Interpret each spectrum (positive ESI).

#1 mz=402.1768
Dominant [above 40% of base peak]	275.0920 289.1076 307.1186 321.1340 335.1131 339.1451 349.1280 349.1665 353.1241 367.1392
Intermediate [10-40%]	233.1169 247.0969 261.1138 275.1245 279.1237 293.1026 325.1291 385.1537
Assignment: Likely formula C18H24O9 ([M+NH4]+, ion C18H28NO9+). RT = 3.8 min.
Assigned peaks: 261.1138 = C15H17O4+; 275.0920 = C15H15O5+; 279.1237 = C15H19O5+; 289.1076 = C16H17O5+; 293.1026 = C15H17O6+; 307.1186 = C16H19O6+; 321.1340 = C17H21O6+; 325.1291 = C16H21O7+; 335.1131 = C17H19O7+; 339.1451 = C17H23O7+; 349.1280 = C18H21O7+; 353.1241 = C17H21O8+; 367.1392 = C18H23O8+

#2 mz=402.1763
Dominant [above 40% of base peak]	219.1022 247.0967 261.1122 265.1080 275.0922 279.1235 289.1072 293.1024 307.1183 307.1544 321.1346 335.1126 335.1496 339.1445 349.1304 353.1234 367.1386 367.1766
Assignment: Likely formula C18H24O9 ([M+NH4]+, ion C18H28NO9+). RT = 3.9 min.
Assigned peaks: 219.1022 = C13H15O3+; 261.1122 = C15H17O4+; 265.1080 = C14H17O5+; 275.0922 = C15H15O5+; 279.1235 = C15H19O5+; 289.1072 = C16H17O5+; 293.1024 = C15H17O6+; 307.1183 = C16H19O6+; 307.1544 = C17H23O5+; 321.1346 = C17H21O6+; 335.1126 = C17H19O7+; 339.1445 = C17H23O7+; 349.1304 = C18H21O7+; 353.1234 = C17H21O8+; 367.1386 = C18H23O8+

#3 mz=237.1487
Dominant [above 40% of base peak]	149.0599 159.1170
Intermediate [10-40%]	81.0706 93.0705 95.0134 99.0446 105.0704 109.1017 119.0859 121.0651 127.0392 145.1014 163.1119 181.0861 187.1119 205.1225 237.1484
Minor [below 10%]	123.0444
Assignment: The ion is C14H21O3+. RT = 4.1 min.
Assigned peaks: 81.0706 = C6H9+; 93.0705 = C7H9+; 95.0134 = C5H3O2+; 99.0446 = C5H7O2+; 105.0704 = C8H9+; 109.1017 = C8H13+; 119.0859 = C9H11+; 121.0651 = C8H9O+; 123.0444 = C7H7O2+; 127.0392 = C6H7O3+; 145.1014 = C11H13+; 149.0599 = C9H9O2+; 159.1170 = C12H15+; 163.1119 = C11H15O+; 181.0861 = C10H13O3+; 187.1119 = C13H15O+; 205.1225 = C13H17O2+; 237.1484 = precursor

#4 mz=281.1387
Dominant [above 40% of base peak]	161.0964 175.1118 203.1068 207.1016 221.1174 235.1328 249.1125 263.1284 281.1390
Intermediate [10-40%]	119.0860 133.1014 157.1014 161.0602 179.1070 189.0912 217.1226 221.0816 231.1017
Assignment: The ion is C15H21O5+. RT = 4.0 min.
Assigned peaks: 119.0860 = C9H11+; 133.1014 = C10H13+; 157.1014 = C12H13+; 161.0602 = C10H9O2+; 161.0964 = C11H13O+; 175.1118 = C12H15O+; 179.1070 = C11H15O2+; 189.0912 = C12H13O2+; 203.1068 = C13H15O2+; 207.1016 = C12H15O3+; 217.1226 = C14H17O2+; 221.0816 = C12H13O4+; 221.1174 = C13H17O3+; 231.1017 = C14H15O3+; 235.1328 = C14H19O3+; 249.1125 = C14H17O4+; 263.1284 = C15H19O4+; 281.1390 = precursor

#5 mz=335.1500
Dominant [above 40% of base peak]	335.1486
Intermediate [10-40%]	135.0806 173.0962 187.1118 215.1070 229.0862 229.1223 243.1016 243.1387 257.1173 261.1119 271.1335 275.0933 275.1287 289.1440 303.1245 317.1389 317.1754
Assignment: The ion is C18H23O6+. RT = 4.0 min.
Assigned peaks: 135.0806 = C9H11O+; 173.0962 = C12H13O+; 187.1118 = C13H15O+; 215.1070 = C14H15O2+; 229.0862 = C14H13O3+; 229.1223 = C15H17O2+; 243.1016 = C15H15O3+; 243.1387 = C16H19O2+; 257.1173 = C16H17O3+; 261.1119 = C15H17O4+; 271.1335 = C17H19O3+; 275.0933 = C15H15O5+; 275.1287 = C16H19O4+; 289.1440 = C17H21O4+; 303.1245 = C17H19O5+; 317.1389 = C18H21O5+; 335.1486 = precursor

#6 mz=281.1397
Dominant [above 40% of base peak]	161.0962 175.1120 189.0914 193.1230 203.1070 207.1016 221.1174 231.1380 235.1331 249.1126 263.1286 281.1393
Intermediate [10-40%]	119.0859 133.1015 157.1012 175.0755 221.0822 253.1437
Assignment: The ion is C15H21O5+. RT = 4.2 min.
Assigned peaks: 119.0859 = C9H11+; 133.1015 = C10H13+; 157.1012 = C12H13+; 161.0962 = C11H13O+; 175.0755 = C11H11O2+; 175.1120 = C12H15O+; 189.0914 = C12H13O2+; 193.1230 = C12H17O2+; 203.1070 = C13H15O2+; 207.1016 = C12H15O3+; 221.0822 = C12H13O4+; 221.1174 = C13H17O3+; 235.1331 = C14H19O3+; 249.1126 = C14H17O4+; 253.1437 = C14H21O4+; 263.1286 = C15H19O4+; 281.1393 = precursor

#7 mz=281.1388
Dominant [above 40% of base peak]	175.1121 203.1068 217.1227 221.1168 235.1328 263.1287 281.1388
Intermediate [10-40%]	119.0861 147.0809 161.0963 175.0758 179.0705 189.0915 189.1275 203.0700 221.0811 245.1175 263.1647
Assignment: The ion is C15H21O5+. RT = 3.8 min.
Assigned peaks: 119.0861 = C9H11+; 147.0809 = C10H11O+; 161.0963 = C11H13O+; 175.0758 = C11H11O2+; 175.1121 = C12H15O+; 179.0705 = C10H11O3+; 189.0915 = C12H13O2+; 189.1275 = C13H17O+; 203.1068 = C13H15O2+; 217.1227 = C14H17O2+; 221.0811 = C12H13O4+; 235.1328 = C14H19O3+; 245.1175 = C15H17O3+; 263.1287 = C15H19O4+; 281.1388 = precursor

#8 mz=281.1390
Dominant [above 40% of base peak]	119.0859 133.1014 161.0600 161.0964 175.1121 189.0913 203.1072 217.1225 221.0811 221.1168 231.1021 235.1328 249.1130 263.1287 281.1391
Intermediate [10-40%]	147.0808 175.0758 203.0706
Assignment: The ion is C15H21O5+. RT = 3.9 min.
Assigned peaks: 119.0859 = C9H11+; 133.1014 = C10H13+; 147.0808 = C10H11O+; 161.0600 = C10H9O2+; 161.0964 = C11H13O+; 175.0758 = C11H11O2+; 175.1121 = C12H15O+; 189.0913 = C12H13O2+; 203.0706 = C12H11O3+; 203.1072 = C13H15O2+; 217.1225 = C14H17O2+; 221.0811 = C12H13O4+; 231.1021 = C14H15O3+; 235.1328 = C14H19O3+; 249.1130 = C14H17O4+; 263.1287 = C15H19O4+; 281.1391 = precursor

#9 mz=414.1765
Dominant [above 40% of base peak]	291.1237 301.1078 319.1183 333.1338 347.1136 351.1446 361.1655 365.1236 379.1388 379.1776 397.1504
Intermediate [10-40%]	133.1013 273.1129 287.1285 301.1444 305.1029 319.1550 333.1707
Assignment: Likely formula C19H24O9 ([M+NH4]+, ion C19H28NO9+). RT = 3.8 min.
Assigned peaks: 133.1013 = C10H13+; 273.1129 = C16H17O4+; 287.1285 = C17H19O4+; 291.1237 = C16H19O5+; 301.1078 = C17H17O5+; 301.1444 = C18H21O4+; 305.1029 = C16H17O6+; 319.1183 = C17H19O6+; 319.1550 = C18H23O5+; 333.1338 = C18H21O6+; 347.1136 = C18H19O7+; 351.1446 = C18H23O7+; 365.1236 = C18H21O8+; 379.1388 = C19H23O8+; 397.1504 = C19H25O9+

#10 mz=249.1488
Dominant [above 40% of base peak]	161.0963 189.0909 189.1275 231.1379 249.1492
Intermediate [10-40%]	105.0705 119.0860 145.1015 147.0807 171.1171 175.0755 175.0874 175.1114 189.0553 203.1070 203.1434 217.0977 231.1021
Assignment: The ion is C15H21O3+. RT = 4.1 min.
Assigned peaks: 105.0705 = C8H9+; 119.0860 = C9H11+; 145.1015 = C11H13+; 147.0807 = C10H11O+; 161.0963 = C11H13O+; 171.1171 = C13H15+; 175.0755 = C11H11O2+; 189.0909 = C12H13O2+; 189.1275 = C13H17O+; 203.1070 = C13H15O2+; 203.1434 = C14H19O+; 231.1379 = C15H19O2+; 249.1492 = precursor

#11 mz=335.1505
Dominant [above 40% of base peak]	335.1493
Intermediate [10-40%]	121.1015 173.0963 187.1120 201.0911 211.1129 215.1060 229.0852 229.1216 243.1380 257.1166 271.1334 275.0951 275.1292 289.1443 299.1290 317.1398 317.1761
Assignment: The ion is C18H23O6+. RT = 3.7 min.
Assigned peaks: 121.1015 = C9H13+; 173.0963 = C12H13O+; 187.1120 = C13H15O+; 201.0911 = C13H13O2+; 211.1129 = C15H15O+; 243.1380 = C16H19O2+; 271.1334 = C17H19O3+; 275.1292 = C16H19O4+; 289.1443 = C17H21O4+; 299.1290 = C18H19O4+; 317.1398 = C18H21O5+; 335.1493 = precursor

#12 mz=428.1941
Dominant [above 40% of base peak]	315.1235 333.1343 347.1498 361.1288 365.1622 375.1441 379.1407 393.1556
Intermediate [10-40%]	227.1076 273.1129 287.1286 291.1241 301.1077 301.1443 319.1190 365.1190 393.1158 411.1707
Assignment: Likely formula C20H26O9 ([M+NH4]+, ion C20H30NO9+). RT = 3.9 min.
Assigned peaks: 227.1076 = C15H15O2+; 287.1286 = C17H19O4+; 291.1241 = C16H19O5+; 301.1077 = C17H17O5+; 301.1443 = C18H21O4+; 315.1235 = C18H19O5+; 319.1190 = C17H19O6+; 333.1343 = C18H21O6+; 347.1498 = C19H23O6+; 361.1288 = C19H21O7+; 365.1622 = C19H25O7+; 375.1441 = C20H23O7+; 379.1407 = C19H23O8+; 393.1556 = C20H25O8+

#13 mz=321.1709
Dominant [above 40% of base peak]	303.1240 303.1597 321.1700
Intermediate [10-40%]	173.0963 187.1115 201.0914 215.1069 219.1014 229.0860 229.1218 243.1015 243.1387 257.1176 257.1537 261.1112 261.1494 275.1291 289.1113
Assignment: The ion is C18H25O5+. RT = 4.0 min.
Assigned peaks: 173.0963 = C12H13O+; 187.1115 = C13H15O+; 201.0914 = C13H13O2+; 215.1069 = C14H15O2+; 219.1014 = C13H15O3+; 243.1015 = C15H15O3+; 243.1387 = C16H19O2+; 257.1176 = C16H17O3+; 257.1537 = C17H21O2+; 261.1494 = C16H21O3+; 275.1291 = C16H19O4+; 303.1597 = C18H23O4+; 321.1700 = precursor

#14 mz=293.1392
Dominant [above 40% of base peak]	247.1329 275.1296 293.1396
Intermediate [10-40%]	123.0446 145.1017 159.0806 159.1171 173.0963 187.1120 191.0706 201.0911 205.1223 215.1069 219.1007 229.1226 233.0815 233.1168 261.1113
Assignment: The ion is C16H21O5+. RT = 3.9 min.
Assigned peaks: 123.0446 = C7H7O2+; 145.1017 = C11H13+; 159.0806 = C11H11O+; 159.1171 = C12H15+; 173.0963 = C12H13O+; 187.1120 = C13H15O+; 191.0706 = C11H11O3+; 201.0911 = C13H13O2+; 205.1223 = C13H17O2+; 215.1069 = C14H15O2+; 229.1226 = C15H17O2+; 233.0815 = C13H13O4+; 247.1329 = C15H19O3+; 275.1296 = C16H19O4+; 293.1396 = precursor

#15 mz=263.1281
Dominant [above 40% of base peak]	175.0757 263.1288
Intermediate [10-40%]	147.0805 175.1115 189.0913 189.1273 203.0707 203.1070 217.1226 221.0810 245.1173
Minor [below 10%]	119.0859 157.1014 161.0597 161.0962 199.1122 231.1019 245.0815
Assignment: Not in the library, but it fragments like Terrecyclic Acid (C=C1C(=O)CC2C3CCC(C(=O)O)C12CC3(C)C) offset by +13.9793 = +O -H2. That gives C15H18O4 ([M+H]+). The scaffold is a hypothesis. RT = 4.0 min.
Assigned peaks: 119.0859 = C9H11+; 147.0805 = C10H11O+; 157.1014 = C12H13+; 161.0597 = C10H9O2+; 161.0962 = C11H13O+; 175.0757 = C11H11O2+; 175.1115 = C12H15O+; 189.0913 = C12H13O2+; 189.1273 = C13H17O+; 199.1122 = C14H15O+; 203.1070 = C13H15O2+; 217.1226 = C14H17O2+; 245.1173 = C15H17O3+; 263.1288 = precursor

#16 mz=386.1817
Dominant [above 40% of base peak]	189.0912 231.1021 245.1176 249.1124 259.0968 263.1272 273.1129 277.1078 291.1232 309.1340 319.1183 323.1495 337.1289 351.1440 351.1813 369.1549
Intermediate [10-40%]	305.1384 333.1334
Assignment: Likely formula C18H24O8 ([M+NH4]+, ion C18H28NO8+). RT = 4.1 min.
Assigned peaks: 189.0912 = C12H13O2+; 245.1176 = C15H17O3+; 249.1124 = C14H17O4+; 259.0968 = C15H15O4+; 273.1129 = C16H17O4+; 277.1078 = C15H17O5+; 291.1232 = C16H19O5+; 305.1384 = C17H21O5+; 309.1340 = C16H21O6+; 319.1183 = C17H19O6+; 323.1495 = C17H23O6+; 333.1334 = C18H21O6+; 337.1289 = C17H21O7+; 351.1440 = C18H23O7+; 369.1549 = C18H25O8+

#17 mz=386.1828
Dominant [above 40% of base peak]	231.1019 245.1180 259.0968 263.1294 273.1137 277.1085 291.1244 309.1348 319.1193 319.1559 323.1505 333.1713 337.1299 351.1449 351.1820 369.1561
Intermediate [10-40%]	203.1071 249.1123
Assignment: Likely formula C18H24O8 ([M+NH4]+, ion C18H28NO8+). RT = 4.2 min.
Assigned peaks: 203.1071 = C13H15O2+; 245.1180 = C15H17O3+; 249.1123 = C14H17O4+; 259.0968 = C15H15O4+; 263.1294 = C15H19O4+; 273.1137 = C16H17O4+; 277.1085 = C15H17O5+; 291.1244 = C16H19O5+; 309.1348 = C16H21O6+; 319.1193 = C17H19O6+; 323.1505 = C17H23O6+; 337.1299 = C17H21O7+; 351.1449 = C18H23O7+; 369.1561 = C18H25O8+

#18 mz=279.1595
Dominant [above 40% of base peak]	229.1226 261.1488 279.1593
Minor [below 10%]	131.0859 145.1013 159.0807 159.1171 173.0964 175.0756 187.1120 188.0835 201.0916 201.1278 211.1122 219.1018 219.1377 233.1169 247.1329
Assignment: Level 3: related to the [M+H]+ ion of 14-Hydroxy-Parthenolide, C=C1C(=O)OC2C1CCC(CO)=CCCC1(C)OC21, with +CH2 (+14.0157 Da). Likely C16H22O4, observed as [M+H]+. The formula is firmer than the structure. RT = 3.9 min.
Assigned peaks: 131.0859 = C10H11+; 145.1013 = C11H13+; 159.0807 = C11H11O+; 159.1171 = C12H15+; 173.0964 = C12H13O+; 187.1120 = C13H15O+; 201.0916 = C13H13O2+; 201.1278 = C14H17O+; 211.1122 = C15H15O+; 219.1377 = C14H19O2+; 229.1226 = C15H17O2+; 247.1329 = C15H19O3+; 261.1488 = C16H21O3+; 279.1593 = precursor

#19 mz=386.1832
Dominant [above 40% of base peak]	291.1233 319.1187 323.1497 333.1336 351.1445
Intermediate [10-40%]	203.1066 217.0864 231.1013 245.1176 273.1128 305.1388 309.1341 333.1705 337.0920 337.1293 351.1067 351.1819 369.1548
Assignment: Likely formula C18H24O8 ([M+NH4]+, ion C18H28NO8+). RT = 3.8 min.
Assigned peaks: 203.1066 = C13H15O2+; 245.1176 = C15H17O3+; 273.1128 = C16H17O4+; 291.1233 = C16H19O5+; 305.1388 = C17H21O5+; 309.1341 = C16H21O6+; 319.1187 = C17H19O6+; 323.1497 = C17H23O6+; 333.1336 = C18H21O6+; 337.1293 = C17H21O7+; 351.1445 = C18H23O7+; 369.1548 = C18H25O8+

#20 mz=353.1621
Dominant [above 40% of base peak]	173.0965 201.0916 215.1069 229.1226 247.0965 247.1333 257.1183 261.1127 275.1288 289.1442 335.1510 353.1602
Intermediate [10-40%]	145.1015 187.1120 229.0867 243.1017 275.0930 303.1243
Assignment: Likely formula C18H24O7 ([M+H]+, ion C18H25O7+). RT = 3.7 min.
Assigned peaks: 145.1015 = C11H13+; 173.0965 = C12H13O+; 187.1120 = C13H15O+; 201.0916 = C13H13O2+; 215.1069 = C14H15O2+; 229.1226 = C15H17O2+; 243.1017 = C15H15O3+; 247.0965 = C14H15O4+; 247.1333 = C15H19O3+; 257.1183 = C16H17O3+; 261.1127 = C15H17O4+; 275.0930 = C15H15O5+; 275.1288 = C16H19O4+; 289.1442 = C17H21O4+; 303.1243 = C17H19O5+; 335.1510 = C18H23O6+; 353.1602 = precursor

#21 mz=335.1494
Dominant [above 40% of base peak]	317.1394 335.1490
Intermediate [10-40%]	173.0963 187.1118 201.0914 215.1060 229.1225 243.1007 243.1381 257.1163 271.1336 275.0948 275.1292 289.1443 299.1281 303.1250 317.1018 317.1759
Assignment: The ion is C18H23O6+. RT = 3.9 min.
Assigned peaks: 173.0963 = C12H13O+; 187.1118 = C13H15O+; 201.0914 = C13H13O2+; 229.1225 = C15H17O2+; 243.1381 = C16H19O2+; 271.1336 = C17H19O3+; 275.1292 = C16H19O4+; 289.1443 = C17H21O4+; 299.1281 = C18H19O4+; 303.1250 = C17H19O5+; 317.1394 = C18H21O5+; 335.1490 = precursor

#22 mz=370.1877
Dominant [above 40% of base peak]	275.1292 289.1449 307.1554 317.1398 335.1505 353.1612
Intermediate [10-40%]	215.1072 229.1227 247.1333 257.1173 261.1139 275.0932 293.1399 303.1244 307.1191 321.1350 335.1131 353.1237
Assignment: Likely formula C18H24O7 ([M+NH4]+, ion C18H28NO7+). RT = 3.9 min.
Assigned peaks: 229.1227 = C15H17O2+; 247.1333 = C15H19O3+; 257.1173 = C16H17O3+; 261.1139 = C15H17O4+; 275.0932 = C15H15O5+; 275.1292 = C16H19O4+; 289.1449 = C17H21O4+; 293.1399 = C16H21O5+; 303.1244 = C17H19O5+; 307.1191 = C16H19O6+; 307.1554 = C17H23O5+; 317.1398 = C18H21O5+; 321.1350 = C17H21O6+; 335.1505 = C18H23O6+; 353.1612 = C18H25O7+

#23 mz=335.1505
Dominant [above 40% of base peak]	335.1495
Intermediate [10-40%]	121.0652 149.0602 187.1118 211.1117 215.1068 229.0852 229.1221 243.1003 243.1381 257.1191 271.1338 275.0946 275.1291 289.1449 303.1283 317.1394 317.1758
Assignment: The ion is C18H23O6+. RT = 3.9 min.
Assigned peaks: 121.0652 = C8H9O+; 149.0602 = C9H9O2+; 187.1118 = C13H15O+; 211.1117 = C15H15O+; 215.1068 = C14H15O2+; 243.1381 = C16H19O2+; 257.1191 = C16H17O3+; 271.1338 = C17H19O3+; 275.1291 = C16H19O4+; 289.1449 = C17H21O4+; 317.1394 = C18H21O5+; 335.1495 = precursor

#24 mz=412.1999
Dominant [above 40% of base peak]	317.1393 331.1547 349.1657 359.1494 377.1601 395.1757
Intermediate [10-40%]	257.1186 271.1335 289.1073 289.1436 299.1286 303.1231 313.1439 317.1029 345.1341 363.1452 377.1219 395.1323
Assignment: Likely formula C20H26O8 ([M+NH4]+, ion C20H30NO8+). RT = 3.9 min.
Assigned peaks: 271.1335 = C17H19O3+; 289.1436 = C17H21O4+; 299.1286 = C18H19O4+; 303.1231 = C17H19O5+; 313.1439 = C19H21O4+; 317.1029 = C17H17O6+; 317.1393 = C18H21O5+; 331.1547 = C19H23O5+; 345.1341 = C19H21O6+; 349.1657 = C19H25O6+; 359.1494 = C20H23O6+; 363.1452 = C19H23O7+; 377.1601 = C20H25O7+

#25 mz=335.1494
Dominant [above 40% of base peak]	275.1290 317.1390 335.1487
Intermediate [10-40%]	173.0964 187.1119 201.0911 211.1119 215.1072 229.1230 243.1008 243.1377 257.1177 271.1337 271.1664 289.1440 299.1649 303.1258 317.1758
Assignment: The ion is C18H23O6+. RT = 4.2 min.
Assigned peaks: 173.0964 = C12H13O+; 187.1119 = C13H15O+; 201.0911 = C13H13O2+; 211.1119 = C15H15O+; 215.1072 = C14H15O2+; 229.1230 = C15H17O2+; 257.1177 = C16H17O3+; 271.1337 = C17H19O3+; 275.1290 = C16H19O4+; 289.1440 = C17H21O4+; 317.1390 = C18H21O5+; 335.1487 = precursor

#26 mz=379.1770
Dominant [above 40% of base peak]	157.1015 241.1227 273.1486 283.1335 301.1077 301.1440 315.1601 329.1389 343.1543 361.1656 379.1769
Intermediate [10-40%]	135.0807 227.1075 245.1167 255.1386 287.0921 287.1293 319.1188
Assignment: Likely formula C20H26O7 ([M+H]+, ion C20H27O7+). RT = 4.1 min.
Assigned peaks: 135.0807 = C9H11O+; 157.1015 = C12H13+; 227.1075 = C15H15O2+; 241.1227 = C16H17O2+; 255.1386 = C17H19O2+; 273.1486 = C17H21O3+; 283.1335 = C18H19O3+; 287.1293 = C17H19O4+; 301.1077 = C17H17O5+; 301.1440 = C18H21O4+; 315.1601 = C19H23O4+; 319.1188 = C17H19O6+; 329.1389 = C19H21O5+; 343.1543 = C20H23O5+; 361.1656 = C20H25O6+; 379.1769 = precursor

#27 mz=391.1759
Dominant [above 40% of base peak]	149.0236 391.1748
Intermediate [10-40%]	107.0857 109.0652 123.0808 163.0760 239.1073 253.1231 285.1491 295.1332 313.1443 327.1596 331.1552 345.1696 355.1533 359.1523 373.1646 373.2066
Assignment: Likely formula C21H26O7 ([M+H]+, ion C21H27O7+). RT = 4.2 min.
Assigned peaks: 107.0857 = C8H11+; 109.0652 = C7H9O+; 123.0808 = C8H11O+; 149.0236 = C8H5O3+; 163.0760 = C10H11O2+; 239.1073 = C16H15O2+; 253.1231 = C17H17O2+; 285.1491 = C18H21O3+; 295.1332 = C19H19O3+; 313.1443 = C19H21O4+; 327.1596 = C20H23O4+; 331.1552 = C19H23O5+; 345.1696 = C20H25O5+; 359.1523 = C20H23O6+; 373.1646 = C21H25O6+; 391.1748 = precursor
Ranked candidates for C21H26O7 [M+H]+: 39% Salvinorin B, COC(=O)C1CC(O)C(=O)C2C1(C)CCC1C(=O)OC(c3ccoc3)CC12C; 11% COC1=CC(O)C2CC3OC(=O)CC4C(C)=C(OC)C(=O)C(C2(C)C1=O)C34C; 4% COC1=CCC2CC3OC(=O)CC4(O)C(C)=C(OC)C(=O)C(C2(C)C1=O)C34C (in silico); 4% COC1C(=O)C=C(C)C2CC3OC(=O)CC4C(C)C(=O)C5(O)OCC34C5C21C; 42% none of these

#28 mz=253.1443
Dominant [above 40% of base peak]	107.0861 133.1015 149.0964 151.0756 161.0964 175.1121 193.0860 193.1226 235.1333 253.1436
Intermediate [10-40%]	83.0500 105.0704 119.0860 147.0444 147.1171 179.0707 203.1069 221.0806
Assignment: The ion is C14H21O4+. RT = 4.0 min.
Assigned peaks: 83.0500 = C5H7O+; 105.0704 = C8H9+; 107.0861 = C8H11+; 119.0860 = C9H11+; 133.1015 = C10H13+; 147.1171 = C11H15+; 149.0964 = C10H13O+; 151.0756 = C9H11O2+; 161.0964 = C11H13O+; 175.1121 = C12H15O+; 179.0707 = C10H11O3+; 193.0860 = C11H13O3+; 193.1226 = C12H17O2+; 203.1069 = C13H15O2+; 235.1333 = C14H19O3+; 253.1436 = precursor

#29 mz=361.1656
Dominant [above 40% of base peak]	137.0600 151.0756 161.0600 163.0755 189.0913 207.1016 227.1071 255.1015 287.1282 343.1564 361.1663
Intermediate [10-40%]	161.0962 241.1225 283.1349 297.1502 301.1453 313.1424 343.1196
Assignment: The ion is C20H25O6+. RT = 3.9 min.
Assigned peaks: 137.0600 = C8H9O2+; 151.0756 = C9H11O2+; 161.0600 = C10H9O2+; 161.0962 = C11H13O+; 163.0755 = C10H11O2+; 189.0913 = C12H13O2+; 207.1016 = C12H15O3+; 227.1071 = C15H15O2+; 241.1225 = C16H17O2+; 255.1015 = C16H15O3+; 283.1349 = C18H19O3+; 287.1282 = C17H19O4+; 297.1502 = C19H21O3+; 301.1453 = C18H21O4+; 343.1564 = C20H23O5+; 361.1663 = precursor

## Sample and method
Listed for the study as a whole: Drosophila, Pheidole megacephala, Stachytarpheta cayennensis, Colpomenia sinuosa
Instrument: Q Exactive
Method: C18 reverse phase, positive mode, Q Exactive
Material: seawater dissolved organic matter
Latitude and longitude as deposited: 21.63 N, 158.05 W
Extract: methanol (100%)
Title: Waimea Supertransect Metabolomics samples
